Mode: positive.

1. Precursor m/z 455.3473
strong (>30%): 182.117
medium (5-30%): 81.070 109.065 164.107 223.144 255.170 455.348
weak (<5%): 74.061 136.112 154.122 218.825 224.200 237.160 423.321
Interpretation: Ion formula C25H47N2O5+; adduct and structure open. Estimated probability 0.92. Retention 305 s.
Annotated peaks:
81.070 = C6H9+
109.065 = C7H9O+
164.107 = C10H14NO+
182.117 = C10H16NO2+
223.144 = C12H19N2O2+
255.170 = C13H23N2O3+
455.348 = C25H47N2O5+ precursor

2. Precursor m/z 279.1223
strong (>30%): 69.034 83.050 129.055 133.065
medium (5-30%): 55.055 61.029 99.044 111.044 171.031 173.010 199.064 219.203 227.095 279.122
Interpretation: Ion formula C15H19O5+; adduct and structure open. Estimated probability 1.00. Retention 307 s.
Annotated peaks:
55.055 = C4H7+
61.029 = C2H5O2+
69.034 = C4H5O+
83.050 = C5H7O+ (C10H12O4 lost)
99.044 = C5H7O2+ (C10H12O3 lost)
111.044 = C6H7O2+ (C9H12O3 lost)
129.055 = C6H9O3+ (C9H10O2 lost)
133.065 = C9H9O+ (C6H10O4 lost)
279.122 = C15H19O5+ precursor

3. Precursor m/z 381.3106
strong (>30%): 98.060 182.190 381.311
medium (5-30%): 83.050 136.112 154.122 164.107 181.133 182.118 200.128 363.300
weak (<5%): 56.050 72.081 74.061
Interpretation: Likely formula C22H40N2O3 ([M+H]+, ion C22H41N2O3+). Estimated probability 0.87. Retention 309 s.
Annotated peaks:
56.050 = C3H6N+
72.081 = C4H10N+
74.061 = C3H8NO+
83.050 = C5H7O+
98.060 = C5H8NO+
136.112 = C9H14N+
154.122 = C9H16NO+
164.107 = C10H14NO+
181.133 = C10H17N2O+
182.118 = C10H16NO2+ (C12H25NO lost)
182.190 = C12H24N+ (C10H17NO3 lost)
200.128 = C10H18NO3+ (C12H23N lost)
363.300 = C22H39N2O2+ (H2O lost)
381.311 = C22H41N2O3+ precursor
Chance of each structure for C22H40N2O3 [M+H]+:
CC1(C)CC2(CC(C)(C)N1O)OC1(CCCCCCCCCCC1)NC2=O 29%
CC1(C)CC2(CC(C)(CO)N1)OC1(CCCCCCCCCCC1)NC2=O (in silico) 4%
not listed 67%

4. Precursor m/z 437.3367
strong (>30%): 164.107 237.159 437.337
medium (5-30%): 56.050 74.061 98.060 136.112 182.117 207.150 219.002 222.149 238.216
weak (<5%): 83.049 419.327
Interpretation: Ion formula C25H45N2O4+; adduct and structure open. Estimated probability 0.98. Retention 309 s.
Annotated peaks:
56.050 = C3H6N+
74.061 = C3H8NO+
83.049 = C5H7O+
98.060 = C5H8NO+
136.112 = C9H14N+
164.107 = C10H14NO+
182.117 = C10H16NO2+
207.150 = C12H19N2O+
222.149 = C13H20NO2+
237.159 = C13H21N2O2+
238.216 = C15H28NO+ (C10H17NO3 lost)
419.327 = C25H43N2O3+ (H2O lost)
437.337 = C25H45N2O4+ precursor

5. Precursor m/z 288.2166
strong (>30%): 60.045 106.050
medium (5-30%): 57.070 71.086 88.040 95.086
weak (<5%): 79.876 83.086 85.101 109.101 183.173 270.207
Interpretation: Level 2: C15H29NO4 | [M+H]+ | C(CCCCCCC)CCCC(=O)NC(CO)C(=O)O The spectrum does not place double bonds or branches. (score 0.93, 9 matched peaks). Retention 313 s.
Annotated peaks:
57.070 = C4H9+
60.045 = C2H6NO+
71.086 = C5H11+
83.086 = C6H11+
85.101 = C6H13+
88.040 = C3H6NO2+
95.086 = C7H11+ (C8H19NO4 lost)
106.050 = C3H8NO3+ (C12H22O lost)
109.101 = C8H13+ (C7H17NO4 lost)
270.207 = C15H28NO3+ (H2O lost)

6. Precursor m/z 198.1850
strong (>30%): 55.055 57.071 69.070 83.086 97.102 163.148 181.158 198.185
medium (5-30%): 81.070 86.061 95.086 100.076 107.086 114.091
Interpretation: Ion formula C12H24NO+; adduct and structure open. Estimated probability 1.00. Retention 315 s.
Annotated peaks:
55.055 = C4H7+ (C8H17NO lost)
57.071 = C4H9+ (C8H15NO lost)
69.070 = C5H9+ (C7H15NO lost)
81.070 = C6H9+ (C6H15NO lost)
83.086 = C6H11+ (C6H13NO lost)
86.061 = C4H8NO+ (C8H16 lost)
95.086 = C7H11+ (C5H13NO lost)
97.102 = C7H13+ (C5H11NO lost)
100.076 = C5H10NO+ (C7H14 lost)
107.086 = C8H11+ (C4H13NO lost)
114.091 = C6H12NO+ (C6H12 lost)
163.148 = C12H19+ (H2O + NH3 lost)
181.158 = C12H21O+ (NH3 lost)
198.185 = C12H24NO+ precursor
Chance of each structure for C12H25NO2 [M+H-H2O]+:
3-hydroxydodecanamide, CCCCCCCCCC(O)CC(N)=O 7%
CCCCCCC(O)CCCCC(N)=O (in silico) 3%
not listed 90%

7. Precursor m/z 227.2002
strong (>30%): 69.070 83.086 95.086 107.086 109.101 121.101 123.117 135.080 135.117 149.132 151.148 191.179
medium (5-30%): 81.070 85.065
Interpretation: Likely formula C14H26O2 ([M+H]+, ion C14H27O2+). Estimated probability 0.94. Retention 317 s.
Annotated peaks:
69.070 = C5H9+ (C9H18O2 lost)
81.070 = C6H9+ (C8H18O2 lost)
83.086 = C6H11+ (C8H16O2 lost)
85.065 = C5H9O+ (C9H18O lost)
95.086 = C7H11+ (C7H16O2 lost)
107.086 = C8H11+ (C6H16O2 lost)
109.101 = C8H13+ (C6H14O2 lost)
121.101 = C9H13+ (C5H14O2 lost)
123.117 = C9H15+ (C5H12O2 lost)
149.132 = C11H17+ (C3H10O2 lost)
151.148 = C11H19+ (C3H8O2 lost)
191.179 = C14H23+ (2 H2O lost)

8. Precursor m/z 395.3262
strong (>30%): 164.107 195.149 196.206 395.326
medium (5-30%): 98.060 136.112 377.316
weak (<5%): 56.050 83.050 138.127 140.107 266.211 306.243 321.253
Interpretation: Ion formula C23H43N2O3+; adduct and structure open. Estimated probability 0.98. Retention 319 s.
Annotated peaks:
56.050 = C3H6N+
83.050 = C5H7O+
98.060 = C5H8NO+
136.112 = C9H14N+
138.127 = C9H16N+
140.107 = C8H14NO+
164.107 = C10H14NO+
195.149 = C11H19N2O+
196.206 = C13H26N+ (C10H17NO3 lost)
266.211 = C16H28NO2+ (C7H15NO lost)
306.243 = C19H32NO2+ (C4H11NO lost)
321.253 = C19H33N2O2+ (C4H10O lost)
377.316 = C23H41N2O2+ (H2O lost)
395.326 = C23H43N2O3+ precursor
Chance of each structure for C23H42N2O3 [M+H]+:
CN1C(=O)C2(CC(C)(C)N(O)C(C)(C)C2)OC12CCCCCCCCCCC2 (in silico) 12%
not listed 88%

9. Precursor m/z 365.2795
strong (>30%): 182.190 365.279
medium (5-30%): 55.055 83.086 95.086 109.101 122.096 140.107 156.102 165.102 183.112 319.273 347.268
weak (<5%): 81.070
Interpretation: Ion formula C21H37N2O3+; adduct and structure open. Estimated probability 0.99. Retention 320 s.
Annotated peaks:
55.055 = C4H7+
81.070 = C6H9+
83.086 = C6H11+
95.086 = C7H11+
109.101 = C8H13+
122.096 = C8H12N+
140.107 = C8H14NO+
156.102 = C8H14NO2+
165.102 = C9H13N2O+
182.190 = C12H24N+ (C9H13NO3 lost)
183.112 = C9H15N2O2+ (C12H22O lost)
365.279 = C21H37N2O3+ precursor

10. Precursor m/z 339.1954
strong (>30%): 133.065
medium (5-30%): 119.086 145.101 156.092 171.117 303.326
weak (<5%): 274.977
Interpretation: Ion formula C22H27O3+; adduct and structure open. Estimated probability 1.00. Retention 323 s.
Annotated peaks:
119.086 = C9H11+
133.065 = C9H9O+
145.101 = C11H13+ (C11H14O3 lost)
171.117 = C13H15+ (C9H12O3 lost)

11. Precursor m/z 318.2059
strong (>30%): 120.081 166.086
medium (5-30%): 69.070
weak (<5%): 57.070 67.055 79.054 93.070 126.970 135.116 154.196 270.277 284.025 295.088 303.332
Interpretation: Ion formula C19H28NO3+; adduct and structure open. Estimated probability 1.00. Retention 324 s.
Annotated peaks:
69.070 = C5H9+
120.081 = C8H10N+ (C11H18O3 lost)
135.116 = C10H15+ (C9H13NO3 lost)
166.086 = C9H12NO2+ (C10H16O lost)

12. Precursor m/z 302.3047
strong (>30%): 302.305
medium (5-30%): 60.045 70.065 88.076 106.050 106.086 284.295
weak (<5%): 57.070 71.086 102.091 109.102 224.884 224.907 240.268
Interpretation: Ion formula C18H40NO2+; adduct and structure open. Class: Fatty Acyls. Estimated probability 1.00. Retention 324 s.
Annotated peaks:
57.070 = C4H9+
71.086 = C5H11+
109.102 = C8H13+ (C10H27NO2 lost)
240.268 = C16H34N+ (C2H6O2 lost)
284.295 = C18H38NO+ (H2O lost)
302.305 = C18H40NO2+ precursor

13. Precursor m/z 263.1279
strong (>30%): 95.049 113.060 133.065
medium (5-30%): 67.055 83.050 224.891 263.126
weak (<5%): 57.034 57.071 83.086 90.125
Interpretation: Ion formula C15H19O4+; adduct and structure open. Estimated probability 1.00. Retention 325 s.
Annotated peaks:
67.055 = C5H7+ (C10H12O4 lost)
83.050 = C5H7O+ (C10H12O3 lost)
95.049 = C6H7O+ (C9H12O3 lost)
113.060 = C6H9O2+ (C9H10O2 lost)
133.065 = C9H9O+ (C6H10O3 lost)
263.126 = C15H19O4+ precursor

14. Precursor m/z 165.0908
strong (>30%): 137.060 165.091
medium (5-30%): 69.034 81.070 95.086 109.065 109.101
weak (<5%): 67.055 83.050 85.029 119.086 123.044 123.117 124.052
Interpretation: Ion formula C10H13O2+; adduct and structure open. Estimated probability 1.00. Retention 326 s.
Annotated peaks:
67.055 = C5H7+ (C5H6O2 lost)
69.034 = C4H5O+ (C6H8O lost)
81.070 = C6H9+ (C4H4O2 lost)
83.050 = C5H7O+ (C5H6O lost)
95.086 = C7H11+ (C3H2O2 lost)
109.065 = C7H9O+ (C3H4O lost)
109.101 = C8H13+ (C2O2 lost)
119.086 = C9H11+ (CH2O2 lost)
123.044 = C7H7O2+ (C3H6 lost)
137.060 = C8H9O2+ (C2H4 lost)
165.091 = C10H13O2+ precursor

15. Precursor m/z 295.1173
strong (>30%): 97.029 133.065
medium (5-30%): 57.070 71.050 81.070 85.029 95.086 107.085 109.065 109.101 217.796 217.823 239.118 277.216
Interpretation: Ion formula C15H19O6+; adduct and structure open. Estimated probability 0.98. Retention 328 s.
Annotated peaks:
57.070 = C4H9+
71.050 = C4H7O+
81.070 = C6H9+
85.029 = C4H5O2+
95.086 = C7H11+
97.029 = C5H5O2+ (C10H14O4 lost)
107.085 = C8H11+ (C7H8O6 lost)
109.065 = C7H9O+ (C8H10O5 lost)
109.101 = C8H13+ (C7H6O6 lost)
133.065 = C9H9O+ (C6H10O5 lost)

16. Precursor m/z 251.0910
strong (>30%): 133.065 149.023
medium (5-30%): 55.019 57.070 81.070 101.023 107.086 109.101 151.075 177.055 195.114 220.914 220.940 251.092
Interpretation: Likely formula C13H14O5 ([M+H]+, ion C13H15O5+). Estimated probability 0.92. Retention 331 s.
Annotated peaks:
55.019 = C3H3O+ (C10H12O4 lost)
57.070 = C4H9+ (C9H6O5 lost)
81.070 = C6H9+ (C7H6O5 lost)
101.023 = C4H5O3+ (C9H10O2 lost)
107.086 = C8H11+ (C5H4O5 lost)
133.065 = C9H9O+ (C4H6O4 lost)
149.023 = C8H5O3+ (C5H10O2 lost)
151.075 = C9H11O2+ (C4H4O3 lost)
177.055 = C10H9O3+ (C3H6O2 lost)
251.092 = C13H15O5+ precursor

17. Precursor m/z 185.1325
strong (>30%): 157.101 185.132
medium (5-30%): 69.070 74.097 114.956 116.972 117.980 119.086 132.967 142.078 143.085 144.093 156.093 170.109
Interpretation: Ion formula probably C14H17+. Estimated probability 0.81. Retention 332 s.
Annotated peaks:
69.070 = C5H9+ (C9H8 lost)
119.086 = C9H11+ (C5H6 lost)
142.078 = C11H10+•
143.085 = C11H11+ (C3H6 lost)
156.093 = C12H12+•
157.101 = C12H13+ (C2H4 lost)
170.109 = C13H14+•
185.132 = C14H17+ precursor

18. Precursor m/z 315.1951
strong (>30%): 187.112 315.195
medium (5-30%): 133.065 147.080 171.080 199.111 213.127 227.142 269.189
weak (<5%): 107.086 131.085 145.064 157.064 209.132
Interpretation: Formula C20H26O3, ion [M+H]+. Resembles 1,4a-dimethyl-9-oxo-7-propan-2-yl-3,4,10,10a-tetrahydro-2H-phenanthrene-1-carboxylic acid (CC(C)c1ccc2c(c1)C(=O)CC1C(C)(C(=O)O)CCCC21C) but not peak for peak; possibly an isomer. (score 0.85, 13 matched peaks). Retention 334 s.
Annotated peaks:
131.085 = C10H11+ (C10H16O3 lost)
145.064 = C10H9O+ (C10H18O2 lost)
147.080 = C10H11O+ (C10H16O2 lost)
171.080 = C12H11O+ (C8H16O2 lost)
187.112 = C13H15O+ (C7H12O2 lost)
199.111 = C14H15O+ (C6H12O2 lost)
209.132 = C16H17+ (C4H10O3 lost)
213.127 = C15H17O+ (C5H10O2 lost)
227.142 = C16H19O+ (C4H8O2 lost)
315.195 = C20H27O3+ precursor

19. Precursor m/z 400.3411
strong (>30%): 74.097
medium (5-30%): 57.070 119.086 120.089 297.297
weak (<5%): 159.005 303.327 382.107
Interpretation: Ion formula C23H46NO4+; adduct and structure open. Estimated probability 0.98. Retention 334 s.
Annotated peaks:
57.070 = C4H9+
74.097 = C4H12N+
119.086 = C9H11+

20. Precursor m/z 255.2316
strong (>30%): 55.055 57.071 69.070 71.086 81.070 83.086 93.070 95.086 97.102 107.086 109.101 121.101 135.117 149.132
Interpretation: Ion formula C16H31O2+; adduct and structure open. Estimated probability 1.00. Retention 335 s.
Annotated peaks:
55.055 = C4H7+
57.071 = C4H9+ (C12H22O2 lost)
69.070 = C5H9+ (C11H22O2 lost)
71.086 = C5H11+ (C11H20O2 lost)
81.070 = C6H9+ (C10H22O2 lost)
83.086 = C6H11+ (C10H20O2 lost)
93.070 = C7H9+ (C9H22O2 lost)
95.086 = C7H11+ (C9H20O2 lost)
97.102 = C7H13+ (C9H18O2 lost)
107.086 = C8H11+ (C8H20O2 lost)
109.101 = C8H13+ (C8H18O2 lost)
121.101 = C9H13+ (C7H18O2 lost)
135.117 = C10H15+ (C6H16O2 lost)

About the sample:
Organism: Bacillus subtilis
Acquired on: Q Exactive HF
Study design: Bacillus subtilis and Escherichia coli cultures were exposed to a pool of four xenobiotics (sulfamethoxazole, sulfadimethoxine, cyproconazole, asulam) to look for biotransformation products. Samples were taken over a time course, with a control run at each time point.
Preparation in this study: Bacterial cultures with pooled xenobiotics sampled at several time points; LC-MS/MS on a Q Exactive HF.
Sample: time: time point 0; method: Q Exactive HF
Study: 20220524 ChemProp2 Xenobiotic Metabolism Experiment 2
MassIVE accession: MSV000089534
